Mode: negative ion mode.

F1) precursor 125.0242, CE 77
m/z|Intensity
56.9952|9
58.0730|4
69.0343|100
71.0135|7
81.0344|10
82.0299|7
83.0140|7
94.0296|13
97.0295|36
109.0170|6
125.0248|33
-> C6H5O3-; most likely C6H6O3 as [M-H]-. No structure assigned. Estimated probability 0.95. tR 7.2 min.
Peak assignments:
  125.0248 C6H5O3- (precursor)
  97.0295 C5H5O2- (loss of CO)
  83.0140 C4H3O2- (loss of C2H2O)
  81.0344 C5H5O- (loss of CO2)
  71.0135 C3H3O2- (loss of C3H2O)
  69.0343 C4H5O- (loss of C2O2)
Structure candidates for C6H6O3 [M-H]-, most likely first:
  Maltol, Cc1occc(=O)c1O 4%
  hydroxyl methyl furfural, Cc1c(O)coc1C=O 4%
  Pyrogallol, Oc1cccc(O)c1O 3%
  none of these 89%

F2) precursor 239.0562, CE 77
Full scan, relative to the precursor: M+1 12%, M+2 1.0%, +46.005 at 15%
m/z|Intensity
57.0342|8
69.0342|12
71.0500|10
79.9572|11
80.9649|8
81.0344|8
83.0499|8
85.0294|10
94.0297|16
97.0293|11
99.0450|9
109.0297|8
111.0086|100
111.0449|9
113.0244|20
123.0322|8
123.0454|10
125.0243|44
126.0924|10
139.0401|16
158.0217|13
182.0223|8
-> Tentative composition C11H11O6-. Estimated probability 0.79. tR 6.9 min.
Peak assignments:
  158.0217 C6H6O5-•
  139.0401 C7H7O3-
  125.0243 C6H5O3-
  123.0454 C7H7O2-
  113.0244 C5H5O3-
  111.0449 C6H7O2-
  111.0086 C5H3O3-
  109.0297 C6H5O2-
  99.0450 C5H7O2-
  97.0293 C5H5O2-
  85.0294 C4H5O2-
  83.0499 C5H7O-
  81.0344 C5H5O-
  71.0500 C4H7O-
  69.0342 C4H5O-
  57.0342 C3H5O-

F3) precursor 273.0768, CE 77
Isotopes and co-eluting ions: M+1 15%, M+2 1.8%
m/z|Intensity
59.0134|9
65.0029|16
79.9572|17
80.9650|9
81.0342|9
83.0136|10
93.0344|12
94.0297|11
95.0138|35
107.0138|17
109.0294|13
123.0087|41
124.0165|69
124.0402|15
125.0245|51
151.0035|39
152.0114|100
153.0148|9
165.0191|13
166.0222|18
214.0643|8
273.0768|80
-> C15H13O5-; most likely C15H14O5 as [M-H]-. No structure assigned. Estimated probability 0.99. tR 7.3 min.
Peak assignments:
  273.0768 C15H13O5- (precursor)
  165.0191 C8H5O4-
  152.0114 C7H4O4-•
  125.0245 C6H5O3-
  124.0165 C6H4O3-•
  109.0294 C6H5O2-
  95.0138 C5H3O2-
  93.0344 C6H5O-
  83.0136 C4H3O2-
  81.0342 C5H5O-
  65.0029 C4HO-
  59.0134 C2H3O2-

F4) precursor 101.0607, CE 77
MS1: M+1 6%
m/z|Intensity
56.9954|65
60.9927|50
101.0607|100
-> Not annotated. tR 7.4 min.

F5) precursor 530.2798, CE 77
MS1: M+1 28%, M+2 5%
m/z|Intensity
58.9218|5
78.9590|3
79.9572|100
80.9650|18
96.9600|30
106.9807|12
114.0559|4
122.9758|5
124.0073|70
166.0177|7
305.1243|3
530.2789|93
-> C26H44NO8S- fits the precursor and fragments; [M-H]- of C26H45NO8S. Structure not assigned. tR 7.6 min.
Peak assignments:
  530.2789 C26H44NO8S- (precursor)
  166.0177 C4H8NO4S-
  124.0073 C2H6NO3S-
  122.9758 C2H3O4S-
  114.0559 C5H8NO2-
  106.9807 C2H3O3S-
  96.9600 HO4S-
  80.9650 HO3S-

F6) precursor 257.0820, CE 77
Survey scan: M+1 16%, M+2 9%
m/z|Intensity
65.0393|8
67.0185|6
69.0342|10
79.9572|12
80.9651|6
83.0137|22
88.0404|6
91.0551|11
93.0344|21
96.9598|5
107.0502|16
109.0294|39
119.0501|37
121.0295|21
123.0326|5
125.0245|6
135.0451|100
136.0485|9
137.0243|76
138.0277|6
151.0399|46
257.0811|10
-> The ion is C15H13O4-. Estimated probability 1.00. tR 7.4 min.
Peak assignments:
  257.0811 C15H13O4- (precursor)
  151.0399 C8H7O3-
  137.0243 C7H5O3-
  135.0451 C8H7O2-
  125.0245 C6H5O3-
  121.0295 C7H5O2-
  119.0501 C8H7O-
  109.0294 C6H5O2-
  107.0502 C7H7O-
  93.0344 C6H5O-
  91.0551 C7H7-
  83.0137 C4H3O2-
  69.0342 C4H5O-
  67.0185 C4H3O-
  65.0393 C5H5-

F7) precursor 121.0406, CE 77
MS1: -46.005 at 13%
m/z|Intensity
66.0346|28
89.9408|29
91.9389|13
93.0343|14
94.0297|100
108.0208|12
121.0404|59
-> The ion is C6H5N2O-. Estimated probability 1.00. tR 7.1 min.
Peak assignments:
  121.0404 C6H5N2O- (precursor)
  94.0297 C5H4NO- (loss of HCN)
  66.0346 C4H4N- (loss of C2HNO)

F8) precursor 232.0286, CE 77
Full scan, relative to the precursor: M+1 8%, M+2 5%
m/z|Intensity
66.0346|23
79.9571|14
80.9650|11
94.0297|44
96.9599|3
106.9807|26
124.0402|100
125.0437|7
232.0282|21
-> The ion is C8H10NO5S-. Estimated probability 1.00. tR 7.6 min.
Peak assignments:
  232.0282 C8H10NO5S- (precursor)
  124.0402 C6H6NO2-
  106.9807 C2H3O3S-
  94.0297 C5H4NO-
  80.9650 HO3S-
  66.0346 C4H4N-

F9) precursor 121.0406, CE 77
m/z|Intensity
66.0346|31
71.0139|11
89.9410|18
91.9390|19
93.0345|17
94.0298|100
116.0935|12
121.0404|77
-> The ion is C6H5N2O-. Estimated probability 1.00. tR 6.8 min.
Peak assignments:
  121.0404 C6H5N2O- (precursor)
  94.0298 C5H4NO- (loss of HCN)
  66.0346 C4H4N- (loss of C2HNO)

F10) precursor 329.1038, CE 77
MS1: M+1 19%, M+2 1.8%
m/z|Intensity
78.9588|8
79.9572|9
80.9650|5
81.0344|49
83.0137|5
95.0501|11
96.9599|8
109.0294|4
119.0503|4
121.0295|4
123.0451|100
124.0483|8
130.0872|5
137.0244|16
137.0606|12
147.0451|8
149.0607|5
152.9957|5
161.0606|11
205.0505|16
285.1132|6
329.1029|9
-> The ion is C18H17O6-. Estimated probability 1.00. tR 7.5 min.
Peak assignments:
  329.1029 C18H17O6- (precursor)
  285.1132 C17H17O4- (loss of CO2)
  205.0505 C11H9O4-
  161.0606 C10H9O2-
  149.0607 C9H9O2-
  147.0451 C9H7O2-
  137.0606 C8H9O2-
  137.0244 C7H5O3-
  123.0451 C7H7O2-
  121.0295 C7H5O2-
  119.0503 C8H7O-
  109.0294 C6H5O2-
  95.0501 C6H7O-
  83.0137 C4H3O2-
  81.0344 C5H5O-

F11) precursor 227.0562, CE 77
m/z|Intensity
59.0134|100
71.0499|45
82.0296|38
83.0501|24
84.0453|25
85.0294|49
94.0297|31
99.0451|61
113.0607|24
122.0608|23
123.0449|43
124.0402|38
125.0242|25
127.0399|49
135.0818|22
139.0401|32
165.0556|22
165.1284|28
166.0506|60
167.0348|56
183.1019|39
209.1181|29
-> The ion is C10H11O6-. Estimated probability 0.98. tR 6.7 min.
Peak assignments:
  167.0348 C8H7O4- (loss of C2H4O2)
  165.0556 C9H9O3- (loss of CH2O3)
  139.0401 C7H7O3- (loss of C3H4O3)
  127.0399 C6H7O3-
  125.0242 C6H5O3-
  123.0449 C7H7O2-
  113.0607 C6H9O2-
  99.0451 C5H7O2-
  85.0294 C4H5O2-
  83.0501 C5H7O-
  71.0499 C4H7O-
  59.0134 C2H3O2-

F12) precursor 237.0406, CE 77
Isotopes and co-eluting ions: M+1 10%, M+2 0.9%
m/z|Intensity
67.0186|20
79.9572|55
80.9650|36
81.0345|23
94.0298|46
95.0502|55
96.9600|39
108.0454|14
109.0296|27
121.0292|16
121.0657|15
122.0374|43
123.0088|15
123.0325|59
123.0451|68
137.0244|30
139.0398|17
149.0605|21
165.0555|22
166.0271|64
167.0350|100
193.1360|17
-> C11H9O6-; most likely C11H10O6 as [M-H]-. No structure assigned. Estimated probability 0.92. tR 7.5 min.
Peak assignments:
  167.0350 C8H7O4- (loss of C3H2O2)
  166.0271 C8H6O4-•
  165.0555 C9H9O3- (loss of C2O3)
  149.0605 C9H9O2- (loss of C2O4)
  139.0398 C7H7O3- (loss of C4H2O3)
  137.0244 C7H5O3-
  123.0451 C7H7O2-
  122.0374 C7H6O2-•
  121.0657 C8H9O-
  121.0292 C7H5O2-
  109.0296 C6H5O2-
  81.0345 C5H5O-
  67.0186 C4H3O-

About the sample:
Organism listed for the study: Mus musculus
Mass spectrometer: Thermo Q Exactive Orbitrap
Run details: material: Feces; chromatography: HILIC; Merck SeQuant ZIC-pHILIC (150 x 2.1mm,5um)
Project: Human to mouse microbiota transfer model demonstrates disease-modifying effects of the short-chain fatty acid biotherapy modified microbiota
